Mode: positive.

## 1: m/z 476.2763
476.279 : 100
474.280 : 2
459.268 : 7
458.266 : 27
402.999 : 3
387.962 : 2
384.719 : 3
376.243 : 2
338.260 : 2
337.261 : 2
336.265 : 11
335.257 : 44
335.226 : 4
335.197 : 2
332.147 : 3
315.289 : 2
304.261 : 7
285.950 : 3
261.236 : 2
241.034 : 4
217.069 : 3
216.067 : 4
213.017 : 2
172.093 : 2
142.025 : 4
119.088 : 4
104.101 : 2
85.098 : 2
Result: LPE 18:3, C23H42NO7P, [M+H]+; lysophosphatidylethanolamine by its class-specific fragments. The chain is known only by its carbons and double bonds. tR 6.4 min.
Peak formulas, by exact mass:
  213.017: C5H10O7P+
  216.067: C12H10NO3+
  315.289: C19H39O3+
  335.257: C21H35O3+
  336.265: C21H36O3+•
  458.266: C23H41NO6P+
  476.279: C23H43NO7P+ (precursor)

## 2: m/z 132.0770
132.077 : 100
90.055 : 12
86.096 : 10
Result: Best structure, with high confidence: Creatine, CN(CC(=O)O)C(=N)N (C4H9N3O2, [M+H]+). Likely class: Carboxylic acids and derivatives. (p = 0.96). tR 0.3 min.
Peak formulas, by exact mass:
  90.055: C3H8NO2+
  132.077: C4H10N3O2+ (precursor)
Possible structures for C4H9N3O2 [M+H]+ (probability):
  Creatine, CN(CC(=O)O)C(=N)N 0.96
  none of these 0.04

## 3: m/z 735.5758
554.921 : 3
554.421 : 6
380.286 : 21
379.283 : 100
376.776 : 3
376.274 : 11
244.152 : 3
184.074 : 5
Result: The ion is C42H80NaO8+. (p = 0.95). tR 9.4 min.
Peak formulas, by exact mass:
  379.283: C21H40NaO4+

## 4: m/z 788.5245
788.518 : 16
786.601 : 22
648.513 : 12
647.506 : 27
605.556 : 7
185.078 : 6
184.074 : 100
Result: The ion is C45H75NO8P+. Likely class: Glycerophospholipids. (p = 0.92). tR 12.1 min.
Peak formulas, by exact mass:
  184.074: C5H15NO4P+
  647.506: C43H67O4+
  648.513: C39H71NO4P+
  788.518: C45H75NO8P+ (precursor)

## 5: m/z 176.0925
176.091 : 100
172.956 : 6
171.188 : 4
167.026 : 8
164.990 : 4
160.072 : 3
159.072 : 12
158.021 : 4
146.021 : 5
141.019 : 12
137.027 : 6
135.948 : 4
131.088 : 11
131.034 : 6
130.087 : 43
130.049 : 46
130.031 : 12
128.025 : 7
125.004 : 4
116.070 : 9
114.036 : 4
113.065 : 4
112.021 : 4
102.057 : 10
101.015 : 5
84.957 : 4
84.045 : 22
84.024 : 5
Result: Ion C7H14NO4+, likely [M+H]+ of C7H13NO4; structure open. (p = 0.93). tR 0.4 min.
Peak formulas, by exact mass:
  84.045: C4H6NO+
  116.070: C5H10NO2+
  130.049: C5H8NO3+
  130.087: C6H12NO2+
  131.034: C5H7O4+
  176.091: C7H14NO4+ (precursor)
Possible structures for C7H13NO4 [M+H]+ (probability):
  Poly(gamma-ethyl L-glutamate), CCOC(=O)CCC(N)C(=O)O 0.39
  none of these 0.61

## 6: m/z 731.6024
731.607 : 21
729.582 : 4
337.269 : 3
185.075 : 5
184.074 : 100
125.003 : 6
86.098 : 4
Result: The ion is C41H84N2O6P+. (p = 1.00). tR 10.1 min.
Peak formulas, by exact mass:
  184.074: C5H15NO4P+
  731.607: C41H84N2O6P+ (precursor)

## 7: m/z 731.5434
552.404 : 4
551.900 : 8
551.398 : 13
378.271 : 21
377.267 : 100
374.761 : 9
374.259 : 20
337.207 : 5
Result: The ion is C42H76NaO8+. (p = 0.99). tR 8.8 min.
Peak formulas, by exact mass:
  377.267: C21H38NaO4+
  551.398: C32H55O7+

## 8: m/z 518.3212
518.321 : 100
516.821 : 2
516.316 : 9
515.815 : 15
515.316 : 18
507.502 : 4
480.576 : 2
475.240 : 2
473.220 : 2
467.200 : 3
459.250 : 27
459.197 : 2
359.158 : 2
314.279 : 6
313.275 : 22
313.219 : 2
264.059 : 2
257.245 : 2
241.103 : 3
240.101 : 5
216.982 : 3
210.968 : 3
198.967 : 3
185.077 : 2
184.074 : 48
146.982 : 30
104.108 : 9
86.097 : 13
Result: The ion is C24H50NNaO7P+. Likely class: Glycerophospholipids. (p = 0.99). tR 7.1 min.
Peak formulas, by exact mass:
  86.097: C5H12N+
  104.108: C5H14NO+
  146.982: C2H5NaO4P+
  313.275: C19H37O3+
  459.250: C21H41NaO7P+

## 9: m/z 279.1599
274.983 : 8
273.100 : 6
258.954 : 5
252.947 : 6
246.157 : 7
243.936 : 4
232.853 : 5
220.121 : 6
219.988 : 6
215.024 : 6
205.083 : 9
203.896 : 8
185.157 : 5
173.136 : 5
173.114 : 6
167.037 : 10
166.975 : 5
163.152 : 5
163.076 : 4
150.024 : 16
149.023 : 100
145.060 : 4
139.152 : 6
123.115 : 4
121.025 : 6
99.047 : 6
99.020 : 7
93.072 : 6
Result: Ion C16H23O4+, likely [M+H]+ of C16H22O4; structure open. (p = 0.91). tR 7.7 min.
Peak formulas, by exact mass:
  149.023: C8H5O3+
  163.076: C10H11O2+
Possible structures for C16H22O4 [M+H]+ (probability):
  Diisobutyl phthalate, CC(C)COC(=O)c1ccccc1C(=O)OCC(C)C 0.09
  2-O-pentan-2-yl 1-O-propan-2-yl benzene-1,2-dicarboxylate, CCCC(C)OC(=O)c1ccccc1C(=O)OC(C)C 0.07
  Dibutyl phthalate, CCCCOC(=O)c1ccccc1C(=O)OCCCC 0.05
  none of these 0.79

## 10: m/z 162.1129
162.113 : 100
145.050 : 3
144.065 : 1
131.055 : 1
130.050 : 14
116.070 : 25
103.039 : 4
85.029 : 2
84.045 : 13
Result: The ion is C7H16NO3+. (p = 0.99). tR 0.3 min.
Peak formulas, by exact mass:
  84.045: C4H6NO+
  85.029: C4H5O2+
  103.039: C4H7O3+
  116.070: C5H10NO2+
  162.113: C7H16NO3+ (precursor)

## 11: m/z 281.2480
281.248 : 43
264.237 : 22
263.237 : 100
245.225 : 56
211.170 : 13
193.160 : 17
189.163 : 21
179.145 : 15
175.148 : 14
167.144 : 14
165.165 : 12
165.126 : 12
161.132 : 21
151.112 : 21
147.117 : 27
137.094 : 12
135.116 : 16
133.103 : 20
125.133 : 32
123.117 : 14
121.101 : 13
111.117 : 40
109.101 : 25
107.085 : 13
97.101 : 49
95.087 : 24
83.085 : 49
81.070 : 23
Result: The ion is C18H33O2+. Likely class: Fatty Acyls. (p = 1.00). tR 9.5 min.
Peak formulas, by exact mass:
  81.070: C6H9+
  83.085: C6H11+
  97.101: C7H13+
  107.085: C8H11+
  109.101: C8H13+
  111.117: C8H15+
  121.101: C9H13+
  123.117: C9H15+
  125.133: C9H17+
  135.116: C10H15+
  147.117: C11H15+
  151.112: C10H15O+
  165.165: C12H21+
  167.144: C11H19O+
  193.160: C13H21O+
  211.170: C13H23O2+
  263.237: C18H31O+
  281.248: C18H33O2+ (precursor)

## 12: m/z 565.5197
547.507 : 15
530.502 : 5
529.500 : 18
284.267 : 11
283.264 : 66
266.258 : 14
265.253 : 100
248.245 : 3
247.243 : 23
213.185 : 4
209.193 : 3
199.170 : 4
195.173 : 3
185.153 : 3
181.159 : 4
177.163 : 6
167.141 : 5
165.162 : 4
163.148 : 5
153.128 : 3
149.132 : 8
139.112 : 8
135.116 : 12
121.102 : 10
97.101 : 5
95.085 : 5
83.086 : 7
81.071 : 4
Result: The ion is C36H69O4+. (p = 1.00). tR 10.2 min.
Peak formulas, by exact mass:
  81.071: C6H9+
  83.086: C6H11+
  95.085: C7H11+
  97.101: C7H13+
  121.102: C9H13+
  135.116: C10H15+
  139.112: C9H15O+
  149.132: C11H17+
  163.148: C12H19+
  181.159: C12H21O+
  199.170: C12H23O2+
  247.243: C18H31+
  265.253: C18H33O+
  283.264: C18H35O2+
  529.500: C36H65O2+
  547.507: C36H67O3+

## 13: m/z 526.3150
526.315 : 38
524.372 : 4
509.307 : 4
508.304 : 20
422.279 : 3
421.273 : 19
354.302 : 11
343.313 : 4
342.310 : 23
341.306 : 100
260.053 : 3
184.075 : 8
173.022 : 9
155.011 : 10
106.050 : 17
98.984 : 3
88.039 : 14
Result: The ion is C24H49NO9P+. Likely class: Glycerophospholipids. (p = 1.00). tR 8.1 min.
Peak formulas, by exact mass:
  88.039: C3H6NO2+
  106.050: C3H8NO3+
  155.011: C3H8O5P+
  173.022: C3H10O6P+
  184.075: C5H15NO4P+
  341.306: C21H41O3+
  354.302: C21H40NO3+
  421.273: C21H42O6P+
  508.304: C24H47NO8P+
  526.315: C24H49NO9P+ (precursor)

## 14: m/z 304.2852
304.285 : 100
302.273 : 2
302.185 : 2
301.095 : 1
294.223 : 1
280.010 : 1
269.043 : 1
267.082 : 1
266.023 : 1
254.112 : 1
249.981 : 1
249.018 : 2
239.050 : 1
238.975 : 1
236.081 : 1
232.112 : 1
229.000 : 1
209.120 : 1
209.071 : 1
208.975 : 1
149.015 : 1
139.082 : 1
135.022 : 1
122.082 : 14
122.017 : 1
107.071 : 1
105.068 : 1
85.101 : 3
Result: The ion is C17H38NO3+. (p = 0.92). tR 5.7 min.
Peak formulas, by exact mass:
  85.101: C6H13+
  107.071: C4H11O3+
  122.082: C4H12NO3+
  304.285: C17H38NO3+ (precursor)

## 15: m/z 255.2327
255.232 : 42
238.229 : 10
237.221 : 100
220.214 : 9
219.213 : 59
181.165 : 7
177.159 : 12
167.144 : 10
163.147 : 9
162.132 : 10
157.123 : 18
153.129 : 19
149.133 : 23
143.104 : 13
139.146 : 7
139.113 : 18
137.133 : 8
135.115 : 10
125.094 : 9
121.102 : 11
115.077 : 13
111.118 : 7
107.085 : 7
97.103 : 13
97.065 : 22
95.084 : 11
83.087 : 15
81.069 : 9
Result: The ion is C16H31O2+. (p = 1.00). tR 9.2 min.
Peak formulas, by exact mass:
  83.087: C6H11+
  97.065: C6H9O+
  107.085: C8H11+
  111.118: C8H15+
  121.102: C9H13+
  137.133: C10H17+
  139.113: C9H15O+
  157.123: C9H17O2+
  167.144: C11H19O+
  237.221: C16H29O+
  255.232: C16H31O2+ (precursor)

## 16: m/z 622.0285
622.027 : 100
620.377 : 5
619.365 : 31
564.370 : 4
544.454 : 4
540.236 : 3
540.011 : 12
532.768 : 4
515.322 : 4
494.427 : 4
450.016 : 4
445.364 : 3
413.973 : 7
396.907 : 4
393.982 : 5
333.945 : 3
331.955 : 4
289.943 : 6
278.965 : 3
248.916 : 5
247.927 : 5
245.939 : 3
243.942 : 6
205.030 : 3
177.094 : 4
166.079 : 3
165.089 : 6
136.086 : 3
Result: No confident match or formula. tR 7.3 min.

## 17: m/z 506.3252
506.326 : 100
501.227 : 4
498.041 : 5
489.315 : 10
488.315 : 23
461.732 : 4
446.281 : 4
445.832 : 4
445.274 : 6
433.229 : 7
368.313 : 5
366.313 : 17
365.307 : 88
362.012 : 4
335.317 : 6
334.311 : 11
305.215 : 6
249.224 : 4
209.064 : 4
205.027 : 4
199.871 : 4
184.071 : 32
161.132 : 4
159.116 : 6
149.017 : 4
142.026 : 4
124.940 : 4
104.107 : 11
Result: The ion is C25H49NO7P+. Likely class: Glycerophospholipids. (p = 0.93). tR 7.7 min.
Peak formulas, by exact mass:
  104.107: C5H14NO+
  142.026: C2H9NO4P+
  161.132: C12H17+
  205.027: C7H10O5P+
  334.311: C22H40NO+
  365.307: C23H41O3+
  445.274: C23H42O6P+
  488.315: C25H47NO6P+
  506.326: C25H49NO7P+ (precursor)

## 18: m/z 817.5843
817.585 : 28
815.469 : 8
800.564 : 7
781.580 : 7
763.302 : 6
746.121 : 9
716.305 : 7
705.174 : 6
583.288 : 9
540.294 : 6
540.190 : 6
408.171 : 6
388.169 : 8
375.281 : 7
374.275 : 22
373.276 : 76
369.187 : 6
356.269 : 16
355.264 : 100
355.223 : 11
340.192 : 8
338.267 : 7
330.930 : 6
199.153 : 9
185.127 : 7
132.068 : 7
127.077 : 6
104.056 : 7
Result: The ion is C48H81O10+. (p = 0.94). tR 5.3 min.
Peak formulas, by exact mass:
  355.264: C24H35O2+
  369.187: C26H25O2+
  373.276: C24H37O3+
  817.585: C48H81O10+ (precursor)

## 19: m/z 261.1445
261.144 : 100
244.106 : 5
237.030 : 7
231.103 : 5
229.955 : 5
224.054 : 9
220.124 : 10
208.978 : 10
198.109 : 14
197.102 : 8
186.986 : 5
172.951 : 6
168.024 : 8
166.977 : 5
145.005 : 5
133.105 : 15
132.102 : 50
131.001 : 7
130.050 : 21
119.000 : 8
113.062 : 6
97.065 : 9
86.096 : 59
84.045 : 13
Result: Ion C11H21N2O5+, likely [M+H]+ of C11H20N2O5; structure open. Likely class: Carboxylic acids and derivatives. (p = 0.92). tR 1.6 min.
Peak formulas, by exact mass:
  84.045: C4H6NO+
  86.096: C5H12N+
  97.065: C6H9O+
  130.050: C5H8NO3+
  132.102: C6H14NO2+
  261.144: C11H21N2O5+ (precursor)
Possible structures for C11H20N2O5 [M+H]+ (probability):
  gamma-Glutamylleucine, CC(C)CC(NC(=O)CCC(N)C(=O)O)C(=O)O 0.30
  gamma-Glu-Ile, CCC(C)C(NC(=O)CCC(N)C(=O)O)C(=O)O 0.19
  2-[[(4S)-4-amino-4-carboxybutanoyl]amino]hexanoic acid, CCCCC(NC(=O)CCC(N)C(=O)O)C(=O)O 0.05
  none of these 0.46

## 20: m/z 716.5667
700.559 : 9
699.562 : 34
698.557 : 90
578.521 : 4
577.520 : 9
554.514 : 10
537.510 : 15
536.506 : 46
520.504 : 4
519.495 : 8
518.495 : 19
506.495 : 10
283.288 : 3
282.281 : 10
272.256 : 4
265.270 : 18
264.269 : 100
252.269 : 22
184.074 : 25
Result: Ion C40H78NO9+, likely [M+H]+ of C40H77NO9; structure open. (p = 0.96). tR 12.1 min.
Peak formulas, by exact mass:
  184.074: C9H12O4+•
  252.269: C17H34N+
  264.269: C18H34N+
  282.281: C18H36NO+
  506.495: C33H64NO2+
  518.495: C34H64NO2+
  519.495: C38H63+
  536.506: C34H66NO3+
  554.514: C34H68NO4+
  577.520: C37H69O4+
  698.557: C40H76NO8+

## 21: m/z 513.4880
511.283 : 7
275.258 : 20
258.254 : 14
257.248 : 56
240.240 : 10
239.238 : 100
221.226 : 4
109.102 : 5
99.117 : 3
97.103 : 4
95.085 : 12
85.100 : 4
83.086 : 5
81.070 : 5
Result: The ion is C32H65O4+. (p = 1.00). tR 10.0 min.
Peak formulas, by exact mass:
  81.070: C6H9+
  83.086: C6H11+
  109.102: C8H13+
  221.226: C16H29+
  239.238: C16H31O+
  257.248: C16H33O2+
  275.258: C16H35O3+

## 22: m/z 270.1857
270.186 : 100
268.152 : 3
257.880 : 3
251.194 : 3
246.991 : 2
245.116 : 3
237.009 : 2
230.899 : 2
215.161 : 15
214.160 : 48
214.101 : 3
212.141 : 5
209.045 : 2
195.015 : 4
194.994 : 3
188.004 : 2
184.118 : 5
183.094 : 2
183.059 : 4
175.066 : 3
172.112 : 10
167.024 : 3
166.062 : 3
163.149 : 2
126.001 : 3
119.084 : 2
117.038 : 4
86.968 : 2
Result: The ion is C18H24NO+. (p = 0.97). tR 7.9 min.
Peak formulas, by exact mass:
  163.149: C12H19+
  172.112: C12H14N+
  214.160: C15H20N+
  270.186: C18H24NO+ (precursor)

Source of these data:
Sample origin: Mus musculus
Instrument: maXis
Material: small intestine
Treatment: saline, Streptococcus
Study: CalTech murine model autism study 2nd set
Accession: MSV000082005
